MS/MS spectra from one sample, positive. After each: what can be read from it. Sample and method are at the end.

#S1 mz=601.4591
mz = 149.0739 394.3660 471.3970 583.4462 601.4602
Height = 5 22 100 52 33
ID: C33H65N2O5S+; most likely C33H64N2O5S as [M+H]+. No structure assigned. Likely class: Fatty Acyls. Observed at 347 s.
Possible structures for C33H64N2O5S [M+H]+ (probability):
CCCCCCCCCCCCCCCCCCCCCC(=O)SCCNC(=O)CCNC(=O)C(O)C(C)(C)CO (in silico): 19%
other: 81%

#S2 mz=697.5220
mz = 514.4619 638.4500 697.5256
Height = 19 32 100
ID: Lipid SM 32:1;O2 (C37H75N2O6P, [M+Na]+); chains and positions are not fixed. Observed at 309 s.

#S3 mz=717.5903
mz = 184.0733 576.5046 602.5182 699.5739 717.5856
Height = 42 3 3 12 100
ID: Fragments are those of a sphingomyelin. Mass fits SM 35:1;O2, C40H81N2O6P, as [M+H]+. Observed at 347 s.

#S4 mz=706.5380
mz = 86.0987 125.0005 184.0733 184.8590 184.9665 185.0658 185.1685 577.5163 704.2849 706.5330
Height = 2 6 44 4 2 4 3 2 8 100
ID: Fragment formulas: 184.0733 C5H15NO4P+, 125.0005 C2H6O4P+. phosphatidylcholine; PC 30:0; C38H76NO8P; [M+H]+. Observed at 362 s.

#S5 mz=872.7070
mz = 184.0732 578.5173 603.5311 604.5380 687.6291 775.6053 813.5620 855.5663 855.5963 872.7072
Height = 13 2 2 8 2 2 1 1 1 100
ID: Fragments: 687.6291 C45H83O4+, 578.5173 C36H68NO4+, 184.0732 C5H15NO4P+. phosphatidylcholine; PC 42:1; C50H98NO8P; [M+H]+. Sum composition; the individual chains are not resolved. Observed at 346 s.

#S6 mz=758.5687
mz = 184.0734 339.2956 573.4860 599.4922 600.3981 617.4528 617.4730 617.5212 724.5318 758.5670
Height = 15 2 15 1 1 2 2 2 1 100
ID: Assigned ions: 724.5318 C41H75NO7P+, 617.4528 C34H66O7P+, 573.4860 C37H65O4+, 184.0734 C5H15NO4P+. phosphatidylcholine; PC 34:2; C42H80NO8P; [M+H]+. Observed at 302 s.

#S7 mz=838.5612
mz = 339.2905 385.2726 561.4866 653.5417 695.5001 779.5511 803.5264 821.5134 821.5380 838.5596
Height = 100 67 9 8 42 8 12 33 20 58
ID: Fragment formulas: 821.5380 C46H78O10P+, 803.5264 C46H76O9P+, 695.5001 C40H72O7P+, 339.2905 C21H39O3+. Tentative composition C46H81NO10P+. Observed at 299 s.

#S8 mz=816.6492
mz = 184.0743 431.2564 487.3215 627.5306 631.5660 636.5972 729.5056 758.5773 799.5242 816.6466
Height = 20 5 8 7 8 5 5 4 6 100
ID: Assigned ions: 631.5660 C41H75O4+, 487.3215 C26H48O6P+, 431.2564 C22H40O6P+, 184.0743 C5H15NO4P+. Lipid: PC 38:1 (C46H90NO8P, [M+H]+). Observed at 333 s.

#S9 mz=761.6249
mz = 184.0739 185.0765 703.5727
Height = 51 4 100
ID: Unassigned. Observed at 352 s.

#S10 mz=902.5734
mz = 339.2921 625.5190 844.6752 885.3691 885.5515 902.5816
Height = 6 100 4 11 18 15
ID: Level 3: PI 38:5 | C47H81O13P | [M+NH4]+. Observed at 315 s.

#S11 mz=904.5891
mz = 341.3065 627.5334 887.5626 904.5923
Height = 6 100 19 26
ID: Level 3: PI 38:4 | C47H83O13P | [M+NH4]+. Observed at 348 s.

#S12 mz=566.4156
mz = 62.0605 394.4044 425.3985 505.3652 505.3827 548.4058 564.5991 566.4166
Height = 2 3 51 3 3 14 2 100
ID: Peaks explained: 548.4058 C29H59NO6P+, 425.3985 C27H53O3+, 394.4044 C26H52NO+. Level 3: LPE 24:0 | C29H60NO7P | [M+H]+. Observed at 315 s.

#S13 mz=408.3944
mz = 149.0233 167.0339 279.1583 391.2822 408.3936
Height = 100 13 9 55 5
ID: No annotation. Observed at 283 s.

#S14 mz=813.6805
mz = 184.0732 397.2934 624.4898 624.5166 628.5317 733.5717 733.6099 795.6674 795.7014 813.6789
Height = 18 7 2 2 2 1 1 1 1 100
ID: Main product ions: 624.5166 C37H71NO4P+, 184.0732 C5H15NO4P+. [M+H]+ of SM 42:2;O2, C47H93N2O6P (rule-based lipid annotation). Observed at 297 s.

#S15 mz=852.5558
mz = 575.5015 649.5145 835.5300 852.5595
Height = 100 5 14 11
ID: Peaks explained: 835.5300 C43H80O13P+, 575.5015 C37H67O4+. Fragments are those of a phosphatidylinositol. Mass fits PI 34:2, C43H79O13P, as [M+NH4]+. Observed at 309 s.

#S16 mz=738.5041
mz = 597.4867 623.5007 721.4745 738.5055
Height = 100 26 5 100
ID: Lipid: PE 36:5 (C41H72NO8P, [M+H]+). Observed at 337 s.

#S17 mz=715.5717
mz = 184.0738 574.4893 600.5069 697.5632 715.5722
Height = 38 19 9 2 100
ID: Assigned ions: 697.5632 C40H78N2O5P+, 184.0738 C5H15NO4P+. Level 3: SM 35:2;O2 | C40H79N2O6P | [M+H]+. Observed at 344 s.

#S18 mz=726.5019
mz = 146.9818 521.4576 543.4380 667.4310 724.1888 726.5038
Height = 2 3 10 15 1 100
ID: Peaks explained: 667.4310 C35H65NaO8P+, 543.4380 C33H60NaO4+. Lipid PC 30:1 (C38H74NO8P, [M+Na]+); chains and positions are not fixed. Observed at 326 s.

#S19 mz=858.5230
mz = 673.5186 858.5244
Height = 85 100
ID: phosphatidylserine; PS 42:9; C48H76NO10P; [M+H]+. Observed at 297 s.

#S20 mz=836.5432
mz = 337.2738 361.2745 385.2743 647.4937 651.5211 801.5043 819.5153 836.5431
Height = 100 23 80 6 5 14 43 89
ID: Fragment formulas: 819.5153 C46H76O10P+, 337.2738 C21H37O3+. C46H79NO10P+; most likely C46H75O10P as [M+NH4]+. No structure assigned. Likely class: Glycerophospholipids. Observed at 271 s.

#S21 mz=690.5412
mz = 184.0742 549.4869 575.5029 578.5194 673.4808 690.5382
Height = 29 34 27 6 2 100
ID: Fragments: 575.5029 C37H67O4+, 549.4869 C35H65O4+, 184.0742 C5H15NO4P+. Level 3: PC O-30:1 | C38H76NO7P | [M+H]+. Observed at 360 s.

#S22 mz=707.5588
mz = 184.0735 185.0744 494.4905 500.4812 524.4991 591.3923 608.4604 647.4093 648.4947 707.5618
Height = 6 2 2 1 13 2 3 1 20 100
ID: No annotation. Observed at 316 s.

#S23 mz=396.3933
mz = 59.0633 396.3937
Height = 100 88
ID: No annotation. Observed at 270 s.

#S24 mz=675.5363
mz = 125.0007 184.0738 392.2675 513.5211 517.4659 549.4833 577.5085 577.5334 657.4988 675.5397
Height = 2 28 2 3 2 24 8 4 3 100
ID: Not annotated. Observed at 329 s.

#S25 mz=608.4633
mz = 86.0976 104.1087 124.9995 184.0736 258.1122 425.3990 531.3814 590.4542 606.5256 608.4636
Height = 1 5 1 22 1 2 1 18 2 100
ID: Fragments: 590.4542 C32H65NO6P+, 425.3990 C27H53O3+, 184.0736 C5H15NO4P+. LPC 24:0, C32H66NO7P, [M+H]+; lysophosphatidylcholine by its class-specific fragments. Observed at 314 s.

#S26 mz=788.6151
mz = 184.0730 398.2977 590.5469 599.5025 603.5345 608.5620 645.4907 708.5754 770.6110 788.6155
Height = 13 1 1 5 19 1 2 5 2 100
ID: Fragment formulas: 770.6110 C44H85NO7P+, 645.4907 C36H70O7P+, 608.5620 C38H74NO4+, 603.5345 C39H71O4+, 184.0730 C5H15NO4P+. phosphatidylcholine; PC 36:1; C44H86NO8P; [M+H]+. Observed at 294 s.

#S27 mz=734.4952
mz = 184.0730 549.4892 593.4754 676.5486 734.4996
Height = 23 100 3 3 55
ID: PS 32:1, C38H72NO10P, [M+H]+; phosphatidylserine by its class-specific fragments. Observed at 304 s.

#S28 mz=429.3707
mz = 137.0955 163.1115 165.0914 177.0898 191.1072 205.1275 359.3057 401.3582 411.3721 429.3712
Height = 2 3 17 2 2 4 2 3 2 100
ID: Assigned ions: 191.1072 C12H15O2+, 165.0914 C10H13O2+, 163.1115 C11H15O+, 137.0955 C9H13O+. Composition C29H49O2+; not identified further. Observed at 323 s.

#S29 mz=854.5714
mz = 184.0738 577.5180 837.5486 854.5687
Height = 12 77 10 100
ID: Assigned ions: 837.5486 C43H82O13P+, 577.5180 C37H69O4+. PI 34:1, C43H81O13P, [M+NH4]+; phosphatidylinositol by its class-specific fragments. Observed at 335 s.

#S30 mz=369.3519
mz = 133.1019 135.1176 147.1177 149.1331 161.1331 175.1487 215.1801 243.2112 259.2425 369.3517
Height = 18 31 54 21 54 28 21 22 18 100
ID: Assigned ions: 161.1331 C12H17+, 147.1177 C11H15+. Composition C27H45+; not identified further. Likely class: Steroids and steroid derivatives. Observed at 357 s.

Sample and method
Sample origin: Mus musculus
Health: diabetic
Genotype: db/db
Enos background: +/+
Material: sciatic nerve
Study: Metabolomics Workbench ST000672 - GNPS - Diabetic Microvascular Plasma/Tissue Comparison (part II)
